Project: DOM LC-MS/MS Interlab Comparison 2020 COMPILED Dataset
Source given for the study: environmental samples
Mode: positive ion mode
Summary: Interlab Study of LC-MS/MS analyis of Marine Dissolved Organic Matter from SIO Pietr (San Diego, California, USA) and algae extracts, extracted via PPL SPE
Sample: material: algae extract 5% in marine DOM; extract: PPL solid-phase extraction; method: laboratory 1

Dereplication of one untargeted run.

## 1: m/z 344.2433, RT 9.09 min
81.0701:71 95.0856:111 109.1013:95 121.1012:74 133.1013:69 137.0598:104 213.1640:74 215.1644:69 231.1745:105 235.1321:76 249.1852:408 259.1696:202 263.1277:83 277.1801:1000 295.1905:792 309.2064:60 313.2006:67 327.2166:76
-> Ion formula C18H34NO5+; adduct and structure open. (p = 1.00).
Peak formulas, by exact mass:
  81.0701 = C6H9+
  95.0856 = C7H11+
  109.1013 = C8H13+
  121.1012 = C9H13+
  133.1013 = C10H13+
  137.0598 = C8H9O2+
  213.1640 = C16H21+
  215.1644 = C12H23O3+
  231.1745 = C16H23O+
  249.1852 = C16H25O2+ (loss of C2H9NO3)
  259.1696 = C17H23O2+ (loss of CH11NO3)
  277.1801 = C17H25O3+ (loss of CH9NO2)
  295.1905 = C17H27O4+ (loss of CH7NO)
  309.2064 = C18H29O4+ (loss of H2O + NH3)
  313.2006 = C17H29O5+ (loss of CH5N)
  327.2166 = C18H31O5+ (loss of NH3)

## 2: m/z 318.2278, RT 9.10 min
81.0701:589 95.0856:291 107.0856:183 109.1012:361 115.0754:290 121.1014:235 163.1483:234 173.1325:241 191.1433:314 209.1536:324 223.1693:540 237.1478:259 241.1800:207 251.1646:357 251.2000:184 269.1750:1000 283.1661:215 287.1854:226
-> Likely formula C16H28O5 ([M+NH4]+, ion C16H32NO5+). (p = 0.98).
Peak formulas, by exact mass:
  81.0701 = C6H9+
  95.0856 = C7H11+
  107.0856 = C8H11+
  109.1012 = C8H13+
  115.0754 = C6H11O2+
  121.1014 = C9H13+
  163.1483 = C12H19+
  173.1325 = C13H17+
  191.1433 = C13H19O+
  209.1536 = C13H21O2+
  223.1693 = C14H23O2+ (loss of C2H9NO3)
  237.1478 = C14H21O3+ (loss of C2H11NO2)
  241.1800 = C14H25O3+ (loss of C2H7NO2)
  251.1646 = C15H23O3+ (loss of CH9NO2)
  269.1750 = C15H25O4+ (loss of CH7NO)
  287.1854 = C15H27O5+ (loss of CH5N)

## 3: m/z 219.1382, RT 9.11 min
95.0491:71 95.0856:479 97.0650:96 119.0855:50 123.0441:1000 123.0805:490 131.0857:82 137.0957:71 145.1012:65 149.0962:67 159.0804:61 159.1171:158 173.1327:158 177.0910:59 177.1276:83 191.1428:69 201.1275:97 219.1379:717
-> Ion formula C14H19O2+; adduct and structure open. (p = 1.00).
Peak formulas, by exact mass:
  95.0491 = C6H7O+
  95.0856 = C7H11+
  97.0650 = C6H9O+
  119.0855 = C9H11+
  123.0441 = C7H7O2+ (loss of C7H12)
  123.0805 = C8H11O+ (loss of C6H8O)
  131.0857 = C10H11+ (loss of C4H8O2)
  137.0957 = C9H13O+ (loss of C5H6O)
  145.1012 = C11H13+ (loss of C3H6O2)
  149.0962 = C10H13O+ (loss of C4H6O)
  159.0804 = C11H11O+ (loss of C3H8O)
  159.1171 = C12H15+ (loss of C2H4O2)
  173.1327 = C13H17+ (loss of CH2O2)
  177.0910 = C11H13O2+ (loss of C3H6)
  177.1276 = C12H17O+ (loss of C2H2O)
  191.1428 = C13H19O+ (loss of CO)
  201.1275 = C14H17O+ (loss of H2O)
  219.1379 = precursor

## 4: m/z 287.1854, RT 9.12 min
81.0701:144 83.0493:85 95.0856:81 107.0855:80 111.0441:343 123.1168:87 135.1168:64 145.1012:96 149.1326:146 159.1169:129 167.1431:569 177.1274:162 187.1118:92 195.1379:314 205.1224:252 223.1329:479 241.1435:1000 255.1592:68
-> Ion formula C15H27O5+; adduct and structure open. (p = 1.00).
Peak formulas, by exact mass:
  81.0701 = C6H9+
  83.0493 = C5H7O+
  95.0856 = C7H11+
  107.0855 = C8H11+
  111.0441 = C6H7O2+
  123.1168 = C9H15+
  135.1168 = C10H15+
  145.1012 = C11H13+
  149.1326 = C11H17+
  159.1169 = C12H15+
  167.1431 = C11H19O+
  177.1274 = C12H17O+
  187.1118 = C13H15O+
  195.1379 = C12H19O2+ (loss of C3H8O3)
  205.1224 = C13H17O2+ (loss of C2H10O3)
  223.1329 = C13H19O3+ (loss of C2H8O2)
  241.1435 = C13H21O4+ (loss of C2H6O)
  255.1592 = C14H23O4+ (loss of CH4O)

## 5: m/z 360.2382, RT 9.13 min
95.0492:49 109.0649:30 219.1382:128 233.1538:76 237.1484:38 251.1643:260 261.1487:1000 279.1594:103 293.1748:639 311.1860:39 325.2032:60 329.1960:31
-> Likely formula C18H30O6 ([M+NH4]+, ion C18H34NO6+). (p = 1.00).
Peak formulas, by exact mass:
  95.0492 = C6H7O+
  233.1538 = C15H21O2+
  251.1643 = C15H23O3+
  261.1487 = C16H21O3+ (loss of C2H13NO3)
  279.1594 = C16H23O4+ (loss of C2H11NO2)
  293.1748 = C17H25O4+ (loss of CH9NO2)

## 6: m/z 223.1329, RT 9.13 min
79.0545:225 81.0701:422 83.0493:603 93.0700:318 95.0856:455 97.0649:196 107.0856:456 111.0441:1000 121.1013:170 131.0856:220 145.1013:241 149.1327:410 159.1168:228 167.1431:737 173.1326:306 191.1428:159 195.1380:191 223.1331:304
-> Ion formula C13H19O3+; adduct and structure open. May be an in-source fragment. (p = 1.00) Co-elutes with 4, which gives this ion as a fragment: possibly formed in the source.
Peak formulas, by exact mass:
  79.0545 = C6H7+
  81.0701 = C6H9+
  83.0493 = C5H7O+
  93.0700 = C7H9+
  95.0856 = C7H11+
  97.0649 = C6H9O+
  107.0856 = C8H11+
  111.0441 = C6H7O2+
  121.1013 = C9H13+
  131.0856 = C10H11+ (loss of C3H8O3)
  145.1013 = C11H13+ (loss of C2H6O3)
  149.1327 = C11H17+ (loss of C2H2O3)
  159.1168 = C12H15+ (loss of CH2O2 + H2O)
  167.1431 = C11H19O+ (loss of C2O2)
  195.1380 = C12H19O2+ (loss of CO)
  223.1331 = precursor

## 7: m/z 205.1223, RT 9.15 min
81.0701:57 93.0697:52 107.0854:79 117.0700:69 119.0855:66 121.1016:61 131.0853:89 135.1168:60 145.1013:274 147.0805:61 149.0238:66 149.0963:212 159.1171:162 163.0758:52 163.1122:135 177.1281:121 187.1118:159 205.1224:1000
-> Ion formula C13H17O2+; adduct and structure open. May be an in-source fragment. (p = 0.99).
Peak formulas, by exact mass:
  81.0701 = C6H9+
  93.0697 = C7H9+
  107.0854 = C8H11+ (loss of C5H6O2)
  117.0700 = C9H9+ (loss of C4H8O2)
  119.0855 = C9H11+ (loss of C4H6O2)
  121.1016 = C9H13+ (loss of C4H4O2)
  131.0853 = C10H11+ (loss of C3H6O2)
  135.1168 = C10H15+ (loss of C3H2O2)
  145.1013 = C11H13+ (loss of C2H4O2)
  147.0805 = C10H11O+ (loss of C3H6O)
  149.0963 = C10H13O+ (loss of C3H4O)
  159.1171 = C12H15+ (loss of CH2O2)
  163.0758 = C10H11O2+ (loss of C3H6)
  163.1122 = C11H15O+ (loss of C2H2O)
  177.1281 = C12H17O+ (loss of CO)
  187.1118 = C13H15O+ (loss of H2O)
  205.1224 = precursor

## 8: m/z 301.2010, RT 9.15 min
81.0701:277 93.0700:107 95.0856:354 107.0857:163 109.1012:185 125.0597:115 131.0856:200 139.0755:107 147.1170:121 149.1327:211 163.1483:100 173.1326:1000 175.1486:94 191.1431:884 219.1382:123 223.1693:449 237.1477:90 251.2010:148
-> Likely formula C16H28O5 ([M+H]+, ion C16H29O5+). (p = 0.96).
Peak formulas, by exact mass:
  81.0701 = C6H9+
  93.0700 = C7H9+
  95.0856 = C7H11+
  107.0857 = C8H11+
  109.1012 = C8H13+
  125.0597 = C7H9O2+
  131.0856 = C10H11+
  139.0755 = C8H11O2+
  147.1170 = C11H15+
  149.1327 = C11H17+
  163.1483 = C12H19+
  173.1326 = C13H17+
  175.1486 = C13H19+
  191.1431 = C13H19O+
  219.1382 = C14H19O2+ (loss of C2H10O3)
  223.1693 = C14H23O2+ (loss of C2H6O3)

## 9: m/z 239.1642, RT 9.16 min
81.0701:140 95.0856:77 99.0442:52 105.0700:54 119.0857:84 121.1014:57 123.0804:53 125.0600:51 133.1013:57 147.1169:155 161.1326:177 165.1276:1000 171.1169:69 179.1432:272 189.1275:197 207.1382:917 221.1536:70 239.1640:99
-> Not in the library, but it fragments like Methyl jasmonate (CCC=CCC1C(=O)CCC1CC(=O)OC) offset by +14.0157 = +CH2. Likely C14H22O3, observed as [M+H]+. Likely change: one more CH2 (methylated form or homolog). Treat the relationship as a lead only.
Peak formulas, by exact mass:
  81.0701 = C6H9+
  95.0856 = C7H11+
  105.0700 = C8H9+
  119.0857 = C9H11+
  121.1014 = C9H13+
  123.0804 = C8H11O+
  133.1013 = C10H13+
  147.1169 = C11H15+ (loss of C3H8O3)
  161.1326 = C12H17+ (loss of C2H6O3)
  165.1276 = C11H17O+ (loss of C3H6O2)
  179.1432 = C12H19O+ (loss of C2H4O2)
  189.1275 = C13H17O+ (loss of CH6O2)
  207.1382 = C13H19O2+ (loss of CH4O)
  221.1536 = C14H21O2+ (loss of H2O)
  239.1640 = precursor

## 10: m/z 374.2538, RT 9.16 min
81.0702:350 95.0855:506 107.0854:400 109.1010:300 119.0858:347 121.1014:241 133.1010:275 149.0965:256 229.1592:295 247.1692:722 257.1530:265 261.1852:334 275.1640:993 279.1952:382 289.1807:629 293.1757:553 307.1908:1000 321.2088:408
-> Likely formula C19H32O6 ([M+NH4]+, ion C19H36NO6+). (p = 0.96).
Peak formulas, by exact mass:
  81.0702 = C6H9+
  95.0855 = C7H11+
  107.0854 = C8H11+
  109.1010 = C8H13+
  119.0858 = C9H11+
  121.1014 = C9H13+
  133.1010 = C10H13+
  149.0965 = C10H13O+
  229.1592 = C16H21O+
  247.1692 = C16H23O2+
  257.1530 = C17H21O2+
  261.1852 = C17H25O2+
  275.1640 = C17H23O3+ (loss of C2H13NO3)
  279.1952 = C17H27O3+ (loss of C2H9NO3)
  289.1807 = C18H25O3+ (loss of CH11NO3)
  293.1757 = C17H25O4+ (loss of C2H11NO2)
  307.1908 = C18H27O4+ (loss of CH9NO2)

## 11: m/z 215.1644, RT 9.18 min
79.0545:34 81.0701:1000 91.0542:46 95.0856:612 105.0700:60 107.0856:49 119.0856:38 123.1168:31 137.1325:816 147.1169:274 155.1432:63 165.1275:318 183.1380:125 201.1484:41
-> Likely formula C12H22O3 ([M+H]+, ion C12H23O3+). (p = 0.97).
Peak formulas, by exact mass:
  81.0701 = C6H9+
  91.0542 = C7H7+
  95.0856 = C7H11+
  105.0700 = C8H9+
  107.0856 = C8H11+
  137.1325 = C10H17+ (loss of C2H6O3)
  147.1169 = C11H15+ (loss of CH8O3)
  155.1432 = C10H19O+ (loss of C2H4O2)
  165.1275 = C11H17O+ (loss of CH6O2)
  183.1380 = C11H19O2+ (loss of CH4O)
  201.1484 = C11H21O3+ (loss of CH2)

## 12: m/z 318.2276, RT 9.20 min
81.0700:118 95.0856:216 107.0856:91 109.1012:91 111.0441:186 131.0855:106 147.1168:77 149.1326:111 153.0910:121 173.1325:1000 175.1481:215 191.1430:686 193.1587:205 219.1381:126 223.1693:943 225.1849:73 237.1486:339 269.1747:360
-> Ion formula C16H32NO5+; adduct and structure open. (p = 1.00).
Peak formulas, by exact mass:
  81.0700 = C6H9+
  95.0856 = C7H11+
  107.0856 = C8H11+
  109.1012 = C8H13+
  111.0441 = C6H7O2+
  131.0855 = C10H11+
  147.1168 = C11H15+
  149.1326 = C11H17+
  153.0910 = C9H13O2+
  173.1325 = C13H17+
  175.1481 = C13H19+
  191.1430 = C13H19O+
  193.1587 = C13H21O+
  219.1381 = C14H19O2+ (loss of C2H13NO3)
  223.1693 = C14H23O2+ (loss of C2H9NO3)
  225.1849 = C14H25O2+ (loss of C2H7NO3)
  237.1486 = C14H21O3+ (loss of C2H11NO2)
  269.1747 = C15H25O4+ (loss of CH7NO)

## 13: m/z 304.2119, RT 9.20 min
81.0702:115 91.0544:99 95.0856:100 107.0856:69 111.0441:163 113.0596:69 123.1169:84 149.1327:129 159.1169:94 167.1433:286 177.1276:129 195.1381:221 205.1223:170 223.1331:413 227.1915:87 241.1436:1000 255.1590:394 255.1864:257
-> Likely formula C15H26O5 ([M+NH4]+, ion C15H30NO5+). (p = 0.96).
Peak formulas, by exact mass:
  81.0702 = C6H9+
  91.0544 = C7H7+
  95.0856 = C7H11+
  107.0856 = C8H11+
  111.0441 = C6H7O2+
  113.0596 = C6H9O2+
  123.1169 = C9H15+
  149.1327 = C11H17+
  159.1169 = C12H15+
  167.1433 = C11H19O+
  177.1276 = C12H17O+
  195.1381 = C12H19O2+
  205.1223 = C13H17O2+ (loss of C2H13NO3)
  223.1331 = C13H19O3+ (loss of C2H11NO2)
  241.1436 = C13H21O4+ (loss of C2H9NO)
  255.1590 = C14H23O4+ (loss of CH7NO)

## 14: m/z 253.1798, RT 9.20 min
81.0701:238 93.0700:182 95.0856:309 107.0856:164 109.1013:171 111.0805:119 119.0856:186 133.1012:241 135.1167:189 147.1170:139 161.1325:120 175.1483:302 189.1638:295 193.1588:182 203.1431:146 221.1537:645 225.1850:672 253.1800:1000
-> Ion formula C15H25O3+; adduct and structure open. (p = 1.00).
Peak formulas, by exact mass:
  81.0701 = C6H9+
  93.0700 = C7H9+
  95.0856 = C7H11+
  107.0856 = C8H11+
  109.1013 = C8H13+
  111.0805 = C7H11O+
  119.0856 = C9H11+
  133.1012 = C10H13+
  135.1167 = C10H15+
  147.1170 = C11H15+
  161.1325 = C12H17+ (loss of C3H8O3)
  175.1483 = C13H19+ (loss of C2H6O3)
  189.1638 = C14H21+ (loss of CH2O2 + H2O)
  193.1588 = C13H21O+ (loss of C2H4O2)
  203.1431 = C14H19O+ (loss of CH6O2)
  221.1537 = C14H21O2+ (loss of CH4O)
  225.1850 = C14H25O2+ (loss of CO)
  253.1800 = precursor

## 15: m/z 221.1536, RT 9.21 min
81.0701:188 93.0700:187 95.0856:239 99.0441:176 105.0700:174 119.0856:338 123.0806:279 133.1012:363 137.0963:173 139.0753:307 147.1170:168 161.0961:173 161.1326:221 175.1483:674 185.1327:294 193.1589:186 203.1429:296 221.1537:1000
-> Ion formula C14H21O2+; adduct and structure open. (p = 0.99).
Peak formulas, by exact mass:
  81.0701 = C6H9+
  93.0700 = C7H9+
  95.0856 = C7H11+
  99.0441 = C5H7O2+
  105.0700 = C8H9+
  119.0856 = C9H11+
  123.0806 = C8H11O+ (loss of C6H10O)
  133.1012 = C10H13+ (loss of C4H8O2)
  137.0963 = C9H13O+ (loss of C5H8O)
  139.0753 = C8H11O2+ (loss of C6H10)
  147.1170 = C11H15+ (loss of C3H6O2)
  161.0961 = C11H13O+ (loss of C3H8O)
  161.1326 = C12H17+ (loss of C2H4O2)
  175.1483 = C13H19+ (loss of CH2O2)
  185.1327 = C14H17+ (loss of 2 H2O)
  193.1589 = C13H21O+ (loss of CO)
  203.1429 = C14H19O+ (loss of H2O)
  221.1537 = precursor

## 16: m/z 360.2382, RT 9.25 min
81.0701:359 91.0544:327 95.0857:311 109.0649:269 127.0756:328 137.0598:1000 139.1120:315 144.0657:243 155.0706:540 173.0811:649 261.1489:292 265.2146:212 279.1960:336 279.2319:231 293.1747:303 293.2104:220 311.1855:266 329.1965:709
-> Ion formula C18H34NO6+; adduct and structure open. (p = 0.97).
Peak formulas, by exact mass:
  81.0701 = C6H9+
  91.0544 = C7H7+
  95.0857 = C7H11+
  109.0649 = C7H9O+
  127.0756 = C7H11O2+
  137.0598 = C8H9O2+
  139.1120 = C9H15O+
  155.0706 = C8H11O3+
  173.0811 = C8H13O4+
  261.1489 = C16H21O3+ (loss of C2H13NO3)
  279.1960 = C17H27O3+ (loss of CH7NO3)
  293.1747 = C17H25O4+ (loss of CH9NO2)
  311.1855 = C17H27O5+ (loss of CH7NO)
  329.1965 = C17H29O6+ (loss of CH5N)

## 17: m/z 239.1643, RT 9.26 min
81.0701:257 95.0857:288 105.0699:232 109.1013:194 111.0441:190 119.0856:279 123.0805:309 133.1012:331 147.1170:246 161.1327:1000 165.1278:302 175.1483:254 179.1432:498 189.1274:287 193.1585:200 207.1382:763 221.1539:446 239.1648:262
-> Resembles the [M+H]+ spectrum of Methyl jasmonate (CCC=CCC1C(=O)CCC1CC(=O)OC, m/z 225.1485); the precursor differs by +CH2. So [M+H]+ of C14H22O3. The formula is firmer than the structure.
Peak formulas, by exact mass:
  81.0701 = C6H9+
  95.0857 = C7H11+
  105.0699 = C8H9+
  109.1013 = C8H13+
  119.0856 = C9H11+
  123.0805 = C8H11O+
  133.1012 = C10H13+
  147.1170 = C11H15+ (loss of C3H8O3)
  161.1327 = C12H17+ (loss of C2H6O3)
  165.1278 = C11H17O+ (loss of C3H6O2)
  175.1483 = C13H19+ (loss of CH2O2 + H2O)
  179.1432 = C12H19O+ (loss of C2H4O2)
  189.1274 = C13H17O+ (loss of CH6O2)
  207.1382 = C13H19O2+ (loss of CH4O)
  221.1539 = C14H21O2+ (loss of H2O)
  239.1648 = precursor

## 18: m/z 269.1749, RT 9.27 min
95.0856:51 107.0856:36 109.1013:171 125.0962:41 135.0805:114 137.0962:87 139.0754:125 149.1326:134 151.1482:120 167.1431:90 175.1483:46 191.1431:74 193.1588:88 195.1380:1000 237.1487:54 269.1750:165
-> Ion formula C15H25O4+; adduct and structure open. (p = 1.00).
Peak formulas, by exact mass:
  95.0856 = C7H11+
  109.1013 = C8H13+
  125.0962 = C8H13O+
  135.0805 = C9H11O+
  137.0962 = C9H13O+
  139.0754 = C8H11O2+
  149.1326 = C11H17+
  151.1482 = C11H19+
  167.1431 = C11H19O+
  175.1483 = C13H19+ (loss of C2H6O4)
  191.1431 = C13H19O+ (loss of C2H6O3)
  193.1588 = C13H21O+ (loss of C2H4O3)
  195.1380 = C12H19O2+ (loss of C3H6O2)
  237.1487 = C14H21O3+ (loss of CH4O)
  269.1750 = precursor

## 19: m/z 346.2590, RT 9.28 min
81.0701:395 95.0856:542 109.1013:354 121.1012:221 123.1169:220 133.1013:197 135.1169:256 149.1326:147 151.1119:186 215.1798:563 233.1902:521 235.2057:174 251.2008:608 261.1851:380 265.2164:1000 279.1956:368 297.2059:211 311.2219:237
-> Ion formula C18H36NO5+; adduct and structure open. (p = 1.00).
Peak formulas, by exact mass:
  81.0701 = C6H9+
  95.0856 = C7H11+
  109.1013 = C8H13+
  121.1012 = C9H13+
  123.1169 = C9H15+
  133.1013 = C10H13+
  135.1169 = C10H15+
  149.1326 = C11H17+
  151.1119 = C10H15O+
  215.1798 = C16H23+
  233.1902 = C16H25O+
  235.2057 = C16H27O+
  251.2008 = C16H27O2+ (loss of C2H9NO3)
  261.1851 = C17H25O2+ (loss of CH11NO3)
  265.2164 = C17H29O2+ (loss of CH7NO3)
  279.1956 = C17H27O3+ (loss of CH9NO2)
  297.2059 = C17H29O4+ (loss of CH7NO)
  311.2219 = C18H31O4+ (loss of H2O + NH3)

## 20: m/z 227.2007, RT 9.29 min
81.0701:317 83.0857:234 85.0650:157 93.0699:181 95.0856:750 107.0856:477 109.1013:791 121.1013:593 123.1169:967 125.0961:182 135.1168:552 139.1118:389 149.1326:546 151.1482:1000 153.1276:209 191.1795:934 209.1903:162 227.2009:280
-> Ion formula C14H27O2+; adduct and structure open. (p = 1.00).
Peak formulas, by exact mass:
  81.0701 = C6H9+
  83.0857 = C6H11+
  85.0650 = C5H9O+
  93.0699 = C7H9+
  95.0856 = C7H11+
  107.0856 = C8H11+
  109.1013 = C8H13+
  121.1013 = C9H13+
  123.1169 = C9H15+
  125.0961 = C8H13O+
  139.1118 = C9H15O+ (loss of C5H12O)
  149.1326 = C11H17+ (loss of C3H10O2)
  151.1482 = C11H19+ (loss of C3H8O2)
  153.1276 = C10H17O+ (loss of C4H10O)
  191.1795 = C14H23+ (loss of 2 H2O)
  209.1903 = C14H25O+ (loss of H2O)
  227.2009 = precursor

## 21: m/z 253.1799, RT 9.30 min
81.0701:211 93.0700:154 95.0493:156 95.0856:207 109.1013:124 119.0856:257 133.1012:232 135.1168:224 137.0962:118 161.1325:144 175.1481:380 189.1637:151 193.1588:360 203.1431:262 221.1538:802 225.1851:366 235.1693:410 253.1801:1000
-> Ion formula C15H25O3+; adduct and structure open. (p = 1.00).
Peak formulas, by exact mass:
  81.0701 = C6H9+
  93.0700 = C7H9+
  95.0493 = C6H7O+
  95.0856 = C7H11+
  109.1013 = C8H13+
  119.0856 = C9H11+
  133.1012 = C10H13+
  135.1168 = C10H15+
  137.0962 = C9H13O+
  161.1325 = C12H17+ (loss of C3H8O3)
  175.1481 = C13H19+ (loss of C2H6O3)
  189.1637 = C14H21+ (loss of CH2O2 + H2O)
  193.1588 = C13H21O+ (loss of C2H4O2)
  203.1431 = C14H19O+ (loss of CH6O2)
  221.1538 = C14H21O2+ (loss of CH4O)
  225.1851 = C14H25O2+ (loss of CO)
  235.1693 = C15H23O2+ (loss of H2O)
  253.1801 = precursor

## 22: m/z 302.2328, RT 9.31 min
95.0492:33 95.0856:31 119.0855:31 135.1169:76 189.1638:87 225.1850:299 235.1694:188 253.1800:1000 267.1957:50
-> Ion formula C16H32NO4+; adduct and structure open. (p = 1.00).
Peak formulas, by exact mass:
  135.1169 = C10H15+
  189.1638 = C14H21+
  225.1850 = C14H25O2+ (loss of C2H7NO2)
  235.1694 = C15H23O2+ (loss of CH9NO2)
  253.1800 = C15H25O3+ (loss of CH7NO)
  267.1957 = C16H27O3+ (loss of H2O + NH3)

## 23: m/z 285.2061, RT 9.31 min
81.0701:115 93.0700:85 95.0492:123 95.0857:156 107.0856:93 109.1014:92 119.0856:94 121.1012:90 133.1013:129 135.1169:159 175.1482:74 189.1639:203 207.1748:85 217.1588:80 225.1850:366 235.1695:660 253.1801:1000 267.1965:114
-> Likely formula C16H28O4 ([M+H]+, ion C16H29O4+). (p = 0.94).
Peak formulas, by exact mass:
  81.0701 = C6H9+
  93.0700 = C7H9+
  95.0492 = C6H7O+
  95.0857 = C7H11+
  107.0856 = C8H11+
  109.1014 = C8H13+
  119.0856 = C9H11+
  121.1012 = C9H13+
  133.1013 = C10H13+
  135.1169 = C10H15+
  175.1482 = C13H19+
  189.1639 = C14H21+ (loss of C2H8O4)
  207.1748 = C14H23O+ (loss of C2H6O3)
  217.1588 = C15H21O+ (loss of CH8O3)
  225.1850 = C14H25O2+ (loss of C2H4O2)
  235.1695 = C15H23O2+ (loss of CH6O2)
  253.1801 = C15H25O3+ (loss of CH4O)
  267.1965 = C16H27O3+ (loss of H2O)

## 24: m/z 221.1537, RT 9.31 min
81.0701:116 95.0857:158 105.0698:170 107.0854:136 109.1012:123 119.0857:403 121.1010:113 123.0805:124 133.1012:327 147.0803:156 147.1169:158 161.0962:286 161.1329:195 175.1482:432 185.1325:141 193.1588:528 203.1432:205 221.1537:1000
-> Ion formula C14H21O2+; adduct and structure open. (p = 1.00).
Peak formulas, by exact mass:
  81.0701 = C6H9+
  95.0857 = C7H11+
  105.0698 = C8H9+
  107.0854 = C8H11+
  109.1012 = C8H13+
  119.0857 = C9H11+
  121.1010 = C9H13+
  123.0805 = C8H11O+ (loss of C6H10O)
  133.1012 = C10H13+ (loss of C4H8O2)
  147.0803 = C10H11O+ (loss of C4H10O)
  147.1169 = C11H15+ (loss of C3H6O2)
  161.0962 = C11H13O+ (loss of C3H8O)
  161.1329 = C12H17+ (loss of C2H4O2)
  175.1482 = C13H19+ (loss of CH2O2)
  185.1325 = C14H17+ (loss of 2 H2O)
  193.1588 = C13H21O+ (loss of CO)
  203.1432 = C14H19O+ (loss of H2O)
  221.1537 = precursor

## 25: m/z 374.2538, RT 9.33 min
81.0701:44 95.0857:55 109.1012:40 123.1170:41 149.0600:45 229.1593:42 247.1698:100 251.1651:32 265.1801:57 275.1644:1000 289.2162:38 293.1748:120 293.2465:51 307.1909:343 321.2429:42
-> Likely formula C19H32O6 ([M+NH4]+, ion C19H36NO6+). (p = 0.96).
Peak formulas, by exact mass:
  81.0701 = C6H9+
  95.0857 = C7H11+
  123.1170 = C9H15+
  149.0600 = C9H9O2+
  229.1593 = C16H21O+
  247.1698 = C16H23O2+
  265.1801 = C16H25O3+
  275.1644 = C17H23O3+ (loss of C2H13NO3)
  293.1748 = C17H25O4+ (loss of C2H11NO2)
  307.1909 = C18H27O4+ (loss of CH9NO2)

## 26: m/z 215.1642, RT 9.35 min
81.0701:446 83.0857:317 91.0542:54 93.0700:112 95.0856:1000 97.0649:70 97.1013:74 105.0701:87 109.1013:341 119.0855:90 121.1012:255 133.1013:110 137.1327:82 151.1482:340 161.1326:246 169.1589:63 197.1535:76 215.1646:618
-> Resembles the [M+H]+ spectrum of 3-Hydroxydecanoic acid (CCCCCCCC(O)CC(=O)O, m/z 189.1485); the precursor differs by +C2H2. Formula C12H22O3, [M+H]+. The scaffold is a hypothesis.
Peak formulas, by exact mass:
  81.0701 = C6H9+
  83.0857 = C6H11+
  91.0542 = C7H7+
  93.0700 = C7H9+
  95.0856 = C7H11+
  97.0649 = C6H9O+
  97.1013 = C7H13+
  105.0701 = C8H9+
  109.1013 = C8H13+
  119.0855 = C9H11+ (loss of C3H12O3)
  121.1012 = C9H13+ (loss of C3H10O3)
  133.1013 = C10H13+ (loss of C2H10O3)
  137.1327 = C10H17+ (loss of C2H6O3)
  161.1326 = C12H17+ (loss of 3 H2O)
  215.1646 = precursor

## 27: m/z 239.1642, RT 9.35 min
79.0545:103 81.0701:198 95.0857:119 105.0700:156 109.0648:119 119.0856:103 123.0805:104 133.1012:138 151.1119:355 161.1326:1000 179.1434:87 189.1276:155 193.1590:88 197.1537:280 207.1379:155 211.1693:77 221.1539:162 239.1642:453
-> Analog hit: Methyl jasmonate | CCC=CCC1C(=O)CCC1CC(=O)OC | [M+H]+ | delta +14.0157 | +CH2. Formula C14H22O3, [M+H]+. The link is tentative.
Peak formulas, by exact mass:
  79.0545 = C6H7+
  81.0701 = C6H9+
  95.0857 = C7H11+
  105.0700 = C8H9+
  109.0648 = C7H9O+
  119.0856 = C9H11+
  123.0805 = C8H11O+
  133.1012 = C10H13+
  151.1119 = C10H15O+ (loss of C4H8O2)
  161.1326 = C12H17+ (loss of C2H6O3)
  179.1434 = C12H19O+ (loss of C2H4O2)
  189.1276 = C13H17O+ (loss of CH6O2)
  207.1379 = C13H19O2+ (loss of CH4O)
  221.1539 = C14H21O2+ (loss of H2O)
  239.1642 = precursor

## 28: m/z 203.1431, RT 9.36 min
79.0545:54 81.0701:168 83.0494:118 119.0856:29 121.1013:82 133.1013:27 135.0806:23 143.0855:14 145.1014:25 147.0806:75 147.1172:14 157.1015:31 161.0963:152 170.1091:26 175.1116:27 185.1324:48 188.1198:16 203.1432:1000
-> Ion formula C14H19O+; adduct and structure open. (p = 1.00).
Peak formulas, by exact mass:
  79.0545 = C6H7+
  81.0701 = C6H9+
  83.0494 = C5H7O+
  119.0856 = C9H11+ (loss of C5H8O)
  121.1013 = C9H13+ (loss of C5H6O)
  133.1013 = C10H13+ (loss of C4H6O)
  135.0806 = C9H11O+ (loss of C5H8)
  143.0855 = C11H11+ (loss of C3H8O)
  145.1014 = C11H13+ (loss of C3H6O)
  147.0806 = C10H11O+ (loss of C4H8)
  147.1172 = C11H15+ (loss of C3H4O)
  157.1015 = C12H13+ (loss of C2H6O)
  161.0963 = C11H13O+ (loss of C3H6)
  170.1091 = C13H14+•
  175.1116 = C12H15O+ (loss of C2H4)
  185.1324 = C14H17+ (loss of H2O)
  203.1432 = precursor

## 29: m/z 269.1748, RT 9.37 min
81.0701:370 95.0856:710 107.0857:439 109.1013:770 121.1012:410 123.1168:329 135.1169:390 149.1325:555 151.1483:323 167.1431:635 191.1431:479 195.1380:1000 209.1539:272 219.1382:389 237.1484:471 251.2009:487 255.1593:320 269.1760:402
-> Ion formula C15H25O4+; adduct and structure open. (p = 1.00).
Peak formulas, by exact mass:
  81.0701 = C6H9+
  95.0856 = C7H11+
  107.0857 = C8H11+
  109.1013 = C8H13+
  121.1012 = C9H13+
  123.1168 = C9H15+
  135.1169 = C10H15+
  149.1325 = C11H17+
  151.1483 = C11H19+
  167.1431 = C11H19O+
  191.1431 = C13H19O+ (loss of C2H6O3)
  195.1380 = C12H19O2+ (loss of C3H6O2)
  209.1539 = C13H21O2+ (loss of C2H4O2)
  219.1382 = C14H19O2+ (loss of CH6O2)
  237.1484 = C14H21O3+ (loss of CH4O)
  255.1593 = C14H23O4+ (loss of CH2)
  269.1760 = precursor
